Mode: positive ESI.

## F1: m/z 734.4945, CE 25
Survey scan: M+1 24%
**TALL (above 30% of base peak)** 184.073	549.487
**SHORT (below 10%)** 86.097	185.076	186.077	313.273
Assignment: PS 32:1, C38H72NO10P, [M+H]+; phosphatidylserine by its class-specific fragments. Eluted at 515 s.
Peak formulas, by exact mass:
- 549.487: C35H65O4+

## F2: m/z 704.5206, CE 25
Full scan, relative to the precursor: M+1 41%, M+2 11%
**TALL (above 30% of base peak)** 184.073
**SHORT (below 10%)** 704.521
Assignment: Lipid PC 30:1 (C38H74NO8P, [M+H]+); chains and positions are not fixed. (p = 0.99). Eluted at 516 s.
Peak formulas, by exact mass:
- 184.073: C5H15NO4P+
- 704.521: C38H75NO8P+ (precursor)

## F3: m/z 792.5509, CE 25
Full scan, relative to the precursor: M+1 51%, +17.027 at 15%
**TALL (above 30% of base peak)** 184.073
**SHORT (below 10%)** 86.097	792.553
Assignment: Ion formula probably C45H79NO8P+. Eluted at 514 s.
Peak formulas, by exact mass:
- 184.073: C5H15NO4P+
- 792.553: C45H79NO8P+ (precursor)

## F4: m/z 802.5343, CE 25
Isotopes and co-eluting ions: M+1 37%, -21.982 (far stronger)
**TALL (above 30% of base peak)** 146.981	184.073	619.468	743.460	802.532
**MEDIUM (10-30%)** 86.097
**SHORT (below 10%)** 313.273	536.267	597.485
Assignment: Likely formula C44H78NO8P ([M+Na]+, ion C44H78NNaO8P+). Class: Glycerophospholipids. (p = 0.96). Eluted at 513 s.
Peak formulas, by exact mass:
- 86.097: C5H12N+
- 146.981: C2H5NaO4P+
- 619.468: C32H69NaO7P+
- 802.532: C44H78NNaO8P+ (precursor)

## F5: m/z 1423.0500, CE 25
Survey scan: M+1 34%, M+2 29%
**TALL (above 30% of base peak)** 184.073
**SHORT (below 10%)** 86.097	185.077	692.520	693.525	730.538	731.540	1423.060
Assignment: No confident match or formula. Eluted at 515 s.

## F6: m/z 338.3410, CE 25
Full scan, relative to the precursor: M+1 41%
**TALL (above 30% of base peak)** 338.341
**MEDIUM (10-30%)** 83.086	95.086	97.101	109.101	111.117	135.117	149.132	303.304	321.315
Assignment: Likely formula C22H43NO ([M+H]+, ion C22H44NO+). (p = 0.98). Eluted at 514 s.
Peak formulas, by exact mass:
- 83.086: C6H11+
- 95.086: C7H11+
- 97.101: C7H13+
- 109.101: C8H13+
- 111.117: C8H15+
- 135.117: C10H15+
- 149.132: C11H17+
- 303.304: C22H39+ (loss of H2O + NH3)
- 321.315: C22H41O+ (loss of NH3)
- 338.341: C22H44NO+ (precursor)

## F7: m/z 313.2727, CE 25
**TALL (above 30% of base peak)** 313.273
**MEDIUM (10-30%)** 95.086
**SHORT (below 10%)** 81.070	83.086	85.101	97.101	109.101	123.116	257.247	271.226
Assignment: Ion formula C19H37O3+; adduct and structure open. Possibly formed in the source. (p = 1.00). Eluted at 514 s.
Peak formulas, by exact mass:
- 81.070: C6H9+
- 83.086: C6H11+
- 85.101: C6H13+
- 95.086: C7H11+
- 97.101: C7H13+
- 109.101: C8H13+
- 123.116: C9H15+
- 313.273: C19H37O3+ (precursor)

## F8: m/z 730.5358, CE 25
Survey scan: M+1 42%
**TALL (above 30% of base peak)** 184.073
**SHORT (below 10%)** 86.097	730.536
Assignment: Ion formula C40H77NO8P+; adduct and structure open. (p = 1.00). Eluted at 515 s.
Peak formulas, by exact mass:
- 184.073: C5H15NO4P+
- 730.536: C40H77NO8P+ (precursor)

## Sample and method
Sample origin: Homo sapiens
MS platform: ABI Sciex 6600 TripleTOF
Genotype: circLARP2 knockout
Material: Cultured cells
Strain: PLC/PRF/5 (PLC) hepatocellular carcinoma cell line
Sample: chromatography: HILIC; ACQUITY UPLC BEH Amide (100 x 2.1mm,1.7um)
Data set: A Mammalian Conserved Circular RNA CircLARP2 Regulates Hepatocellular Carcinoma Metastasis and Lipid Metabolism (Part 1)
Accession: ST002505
